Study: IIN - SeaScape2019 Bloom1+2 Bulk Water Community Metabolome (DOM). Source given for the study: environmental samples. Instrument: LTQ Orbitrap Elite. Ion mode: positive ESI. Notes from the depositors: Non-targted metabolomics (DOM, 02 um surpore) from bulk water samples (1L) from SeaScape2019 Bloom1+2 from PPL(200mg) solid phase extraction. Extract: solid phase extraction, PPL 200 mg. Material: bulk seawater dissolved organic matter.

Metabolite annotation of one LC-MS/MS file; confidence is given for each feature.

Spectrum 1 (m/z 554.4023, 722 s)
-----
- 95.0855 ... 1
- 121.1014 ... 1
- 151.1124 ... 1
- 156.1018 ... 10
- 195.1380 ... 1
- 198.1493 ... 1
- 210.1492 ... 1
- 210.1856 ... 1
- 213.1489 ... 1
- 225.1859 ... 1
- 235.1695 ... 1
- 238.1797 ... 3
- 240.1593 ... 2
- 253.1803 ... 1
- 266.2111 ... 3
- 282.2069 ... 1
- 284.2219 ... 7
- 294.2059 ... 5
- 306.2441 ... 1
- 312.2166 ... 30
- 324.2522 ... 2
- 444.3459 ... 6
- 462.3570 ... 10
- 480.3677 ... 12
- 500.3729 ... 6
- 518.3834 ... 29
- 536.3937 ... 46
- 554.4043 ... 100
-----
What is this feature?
C31H56NO7+; most likely C31H55NO7 as [M+H]+. No structure assigned.
Fragment ions: m/z 156.1018 C8H14NO2+ | m/z 238.1797 C14H24NO2+ | m/z 266.2111 C16H28NO2+ | m/z 284.2219 C16H30NO3+ | m/z 294.2059 C17H28NO3+ | m/z 312.2166 C17H30NO4+ | m/z 324.2522 C19H34NO3+ | m/z 444.3459 C28H46NO3+ | m/z 462.3570 C28H48NO4+ (C3H8O3 lost) | m/z 480.3677 C28H50NO5+ (C3H6O2 lost) | m/z 500.3729 C31H50NO4+ (3 H2O lost) | m/z 518.3834 C31H52NO5+ (2 H2O lost) | m/z 536.3937 C31H54NO6+ (H2O lost) | m/z 554.4043 C31H56NO7+ (precursor)

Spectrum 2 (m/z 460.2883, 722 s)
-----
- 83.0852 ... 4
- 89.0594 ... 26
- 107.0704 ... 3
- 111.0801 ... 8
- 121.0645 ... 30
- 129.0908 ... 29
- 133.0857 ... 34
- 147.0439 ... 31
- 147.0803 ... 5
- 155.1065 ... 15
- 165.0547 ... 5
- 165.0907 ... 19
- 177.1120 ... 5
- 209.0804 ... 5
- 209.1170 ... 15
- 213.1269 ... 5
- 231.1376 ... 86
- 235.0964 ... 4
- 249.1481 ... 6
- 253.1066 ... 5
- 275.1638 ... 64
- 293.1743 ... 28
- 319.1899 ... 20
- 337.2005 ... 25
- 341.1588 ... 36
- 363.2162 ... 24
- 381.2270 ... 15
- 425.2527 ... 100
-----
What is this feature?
C23H42NO8+; most likely C23H38O8 as [M+NH4]+. No structure assigned. Likely class: Organooxygen compounds.
Fragment ions: m/z 89.0594 C4H9O2+ | m/z 111.0801 C7H11O+ | m/z 121.0645 C8H9O+ | m/z 129.0908 C7H13O2+ | m/z 133.0857 C6H13O3+ | m/z 147.0439 C9H7O2+ | m/z 147.0803 C10H11O+ | m/z 155.1065 C9H15O2+ | m/z 165.0547 C9H9O3+ | m/z 165.0907 C10H13O2+ | m/z 177.1120 C8H17O4+ | m/z 209.0804 C11H13O4+ | m/z 209.1170 C12H17O3+ | m/z 213.1269 C15H17O+ | m/z 231.1376 C15H19O2+ | m/z 235.0964 C13H15O4+ | m/z 249.1481 C15H21O3+ | m/z 253.1066 C13H17O5+ | m/z 363.2162 C21H31O5+ (C2H11NO3 lost) | m/z 381.2270 C21H33O6+ (C2H9NO2 lost) | m/z 425.2527 C23H37O7+ (H2O + NH3 lost)

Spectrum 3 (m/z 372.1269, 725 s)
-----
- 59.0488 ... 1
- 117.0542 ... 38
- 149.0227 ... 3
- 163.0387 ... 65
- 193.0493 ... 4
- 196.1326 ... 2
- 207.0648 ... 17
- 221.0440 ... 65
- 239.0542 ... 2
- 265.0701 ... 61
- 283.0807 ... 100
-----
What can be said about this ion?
C16H22NO9+; most likely C16H18O9 as [M+NH4]+. No structure assigned.
Fragment ions: m/z 117.0542 C5H9O3+ | m/z 163.0387 C9H7O3+ | m/z 193.0493 C10H9O4+ | m/z 207.0648 C11H11O4+ | m/z 221.0440 C11H9O5+ | m/z 265.0701 C13H13O6+ | m/z 283.0807 C13H15O7+ (C3H7NO2 lost)

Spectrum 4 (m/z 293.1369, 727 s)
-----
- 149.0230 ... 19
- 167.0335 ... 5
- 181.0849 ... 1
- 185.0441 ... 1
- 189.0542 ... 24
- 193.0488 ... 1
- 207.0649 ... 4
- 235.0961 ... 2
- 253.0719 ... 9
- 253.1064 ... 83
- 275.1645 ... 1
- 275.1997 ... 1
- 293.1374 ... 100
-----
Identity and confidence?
Ion formula probably C16H21O5+.
Fragment ions: m/z 149.0230 C8H5O3+ | m/z 167.0335 C8H7O4+ | m/z 189.0542 C11H9O3+ | m/z 207.0649 C11H11O4+ (C5H10O lost) | m/z 253.1064 C13H17O5+ (C3H4 lost) | m/z 293.1374 C16H21O5+ (precursor)

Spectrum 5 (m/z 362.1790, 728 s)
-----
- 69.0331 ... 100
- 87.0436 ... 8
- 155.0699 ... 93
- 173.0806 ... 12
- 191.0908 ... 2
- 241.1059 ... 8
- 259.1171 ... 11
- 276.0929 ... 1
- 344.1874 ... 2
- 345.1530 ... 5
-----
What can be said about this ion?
C16H28NO8+; most likely C16H24O8 as [M+NH4]+. No structure assigned.
Fragment ions: m/z 69.0331 C4H5O+ | m/z 87.0436 C4H7O2+ | m/z 155.0699 C8H11O3+ | m/z 173.0806 C8H13O4+ | m/z 241.1059 C12H17O5+ | m/z 259.1171 C12H19O6+ | m/z 345.1530 C16H25O8+ (NH3 lost)
Candidates for C16H24O8 [M+NH4]+, with the chance of each: CC1CC(=O)OC(C)CC(=O)OC(C)CC(=O)OC(C)CC(=O)O1 (0.48) | CC=CC(=O)OC(C)CC(=O)OC(C)CC(=O)OC(C)CC(=O)O (in silico) (0.03) | none of these (0.49)

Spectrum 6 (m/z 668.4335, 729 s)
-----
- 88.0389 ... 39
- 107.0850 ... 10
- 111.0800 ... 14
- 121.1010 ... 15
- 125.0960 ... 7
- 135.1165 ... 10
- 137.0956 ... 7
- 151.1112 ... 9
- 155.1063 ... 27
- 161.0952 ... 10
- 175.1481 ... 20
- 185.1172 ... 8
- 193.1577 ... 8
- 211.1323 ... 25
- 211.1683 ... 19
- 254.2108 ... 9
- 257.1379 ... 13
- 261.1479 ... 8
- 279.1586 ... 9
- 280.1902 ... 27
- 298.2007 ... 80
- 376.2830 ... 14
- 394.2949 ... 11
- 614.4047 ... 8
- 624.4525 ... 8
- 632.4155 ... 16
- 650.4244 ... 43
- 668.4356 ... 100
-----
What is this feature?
The ion is C36H62NO10+.
Fragment ions: m/z 88.0389 C3H6NO2+ | m/z 107.0850 C8H11+ | m/z 111.0800 C7H11O+ | m/z 121.1010 C9H13+ | m/z 125.0960 C8H13O+ | m/z 135.1165 C10H15+ | m/z 137.0956 C9H13O+ | m/z 151.1112 C10H15O+ | m/z 155.1063 C9H15O2+ | m/z 161.0952 C11H13O+ | m/z 175.1481 C13H19+ | m/z 185.1172 C10H17O3+ | m/z 193.1577 C13H21O+ | m/z 211.1323 C12H19O3+ | m/z 211.1683 C13H23O2+ | m/z 254.2108 C15H28NO2+ | m/z 257.1379 C13H21O5+ | m/z 261.1479 C16H21O3+ | m/z 279.1586 C16H23O4+ | m/z 280.1902 C16H26NO3+ | m/z 298.2007 C16H28NO4+ | m/z 376.2830 C23H38NO3+ | m/z 394.2949 C23H40NO4+ | m/z 614.4047 C36H56NO7+ (3 H2O lost) | m/z 632.4155 C36H58NO8+ (2 H2O lost) | m/z 650.4244 C36H60NO9+ (H2O lost) | m/z 668.4356 C36H62NO10+ (precursor)

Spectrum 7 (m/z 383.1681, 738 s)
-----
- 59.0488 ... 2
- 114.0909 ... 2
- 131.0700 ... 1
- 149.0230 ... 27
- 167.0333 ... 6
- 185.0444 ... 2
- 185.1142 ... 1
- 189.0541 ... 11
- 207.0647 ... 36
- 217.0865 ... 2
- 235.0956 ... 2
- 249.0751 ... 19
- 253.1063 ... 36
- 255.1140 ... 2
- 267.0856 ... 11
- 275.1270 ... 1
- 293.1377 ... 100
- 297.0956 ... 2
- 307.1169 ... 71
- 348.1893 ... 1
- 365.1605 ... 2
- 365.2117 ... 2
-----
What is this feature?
C19H27O8+; most likely C19H26O8 as [M+H]+. No structure assigned. Likely class: Benzene and substituted derivatives.
Fragment ions: m/z 149.0230 C8H5O3+ | m/z 167.0333 C8H7O4+ | m/z 189.0541 C11H9O3+ | m/z 207.0647 C11H11O4+ | m/z 249.0751 C13H13O5+ | m/z 253.1063 C13H17O5+ | m/z 267.0856 C13H15O6+ | m/z 293.1377 C16H21O5+ (C3H6O3 lost) | m/z 307.1169 C16H19O6+ (C3H8O2 lost)

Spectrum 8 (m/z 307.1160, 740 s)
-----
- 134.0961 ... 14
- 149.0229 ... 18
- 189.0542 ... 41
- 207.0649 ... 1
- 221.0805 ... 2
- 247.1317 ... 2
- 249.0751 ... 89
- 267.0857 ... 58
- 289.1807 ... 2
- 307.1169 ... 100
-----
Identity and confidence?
Ion formula probably C16H19O6+.
Fragment ions: m/z 149.0229 C8H5O3+ | m/z 189.0542 C11H9O3+ | m/z 249.0751 C13H13O5+ (C3H6O lost) | m/z 267.0857 C13H15O6+ (C3H4 lost) | m/z 307.1169 C16H19O6+ (precursor)

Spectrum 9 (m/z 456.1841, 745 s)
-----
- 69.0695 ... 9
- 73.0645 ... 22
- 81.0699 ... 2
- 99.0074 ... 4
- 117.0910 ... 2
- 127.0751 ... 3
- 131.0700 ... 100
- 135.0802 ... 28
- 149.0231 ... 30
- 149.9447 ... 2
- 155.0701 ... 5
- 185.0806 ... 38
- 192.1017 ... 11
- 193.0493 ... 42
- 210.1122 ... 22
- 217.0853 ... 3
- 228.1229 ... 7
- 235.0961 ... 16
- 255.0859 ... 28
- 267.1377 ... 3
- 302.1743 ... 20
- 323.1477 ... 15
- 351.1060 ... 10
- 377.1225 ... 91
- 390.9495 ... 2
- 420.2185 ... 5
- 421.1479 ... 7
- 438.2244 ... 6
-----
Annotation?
The ion is C21H30NO10+.
Fragment ions: m/z 69.0695 C5H9+ | m/z 73.0645 C4H9O+ | m/z 99.0074 C4H3O3+ | m/z 131.0700 C6H11O3+ | m/z 135.0802 C9H11O+ | m/z 149.0231 C8H5O3+ | m/z 155.0701 C8H11O3+ | m/z 185.0806 C9H13O4+ | m/z 192.1017 C11H14NO2+ | m/z 193.0493 C10H9O4+ | m/z 210.1122 C11H16NO3+ | m/z 228.1229 C11H18NO4+ | m/z 235.0961 C13H15O4+ | m/z 255.0859 C12H15O6+ | m/z 302.1743 C18H24NO3+ | m/z 323.1477 C17H23O6+ | m/z 351.1060 C17H19O8+ | m/z 377.1225 C19H21O8+ (C2H9NO2 lost) | m/z 421.1479 C21H25O9+ (H2O + NH3 lost)

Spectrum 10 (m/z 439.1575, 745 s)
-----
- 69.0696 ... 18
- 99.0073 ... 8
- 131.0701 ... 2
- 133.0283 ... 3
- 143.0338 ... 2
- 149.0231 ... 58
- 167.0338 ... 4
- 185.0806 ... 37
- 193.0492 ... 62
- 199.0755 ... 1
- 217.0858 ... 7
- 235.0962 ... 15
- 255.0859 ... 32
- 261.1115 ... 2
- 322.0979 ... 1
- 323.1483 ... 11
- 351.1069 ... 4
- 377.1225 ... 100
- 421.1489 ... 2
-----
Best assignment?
The ion is C21H27O10+.
Fragment ions: m/z 69.0696 C5H9+ | m/z 99.0073 C4H3O3+ | m/z 149.0231 C8H5O3+ | m/z 185.0806 C9H13O4+ | m/z 193.0492 C10H9O4+ | m/z 217.0858 C13H13O3+ | m/z 235.0962 C13H15O4+ | m/z 255.0859 C12H15O6+ | m/z 323.1483 C17H23O6+ | m/z 351.1069 C17H19O8+ (C4H8O2 lost) | m/z 377.1225 C19H21O8+ (C2H6O2 lost)

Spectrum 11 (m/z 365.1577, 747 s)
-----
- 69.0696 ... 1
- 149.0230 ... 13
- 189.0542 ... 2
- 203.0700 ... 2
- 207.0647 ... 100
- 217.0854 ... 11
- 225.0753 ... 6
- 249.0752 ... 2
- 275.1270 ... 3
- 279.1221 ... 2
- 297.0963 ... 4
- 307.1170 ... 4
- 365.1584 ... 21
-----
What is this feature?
The ion is C19H25O7+. Likely class: Benzene and substituted derivatives.
Fragment ions: m/z 149.0230 C8H5O3+ | m/z 207.0647 C11H11O4+ | m/z 217.0854 C13H13O3+ | m/z 225.0753 C11H13O5+ | m/z 365.1584 C19H25O7+ (precursor)

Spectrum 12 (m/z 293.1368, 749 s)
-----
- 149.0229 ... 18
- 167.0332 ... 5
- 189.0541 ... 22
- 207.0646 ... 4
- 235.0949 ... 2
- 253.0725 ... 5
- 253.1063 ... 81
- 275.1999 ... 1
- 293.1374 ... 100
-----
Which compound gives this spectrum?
Ion formula probably C16H21O5+.
Fragment ions: m/z 149.0229 C8H5O3+ | m/z 167.0332 C8H7O4+ | m/z 189.0541 C11H9O3+ | m/z 207.0646 C11H11O4+ (C5H10O lost) | m/z 253.1063 C13H17O5+ (C3H4 lost) | m/z 293.1374 C16H21O5+ (precursor)
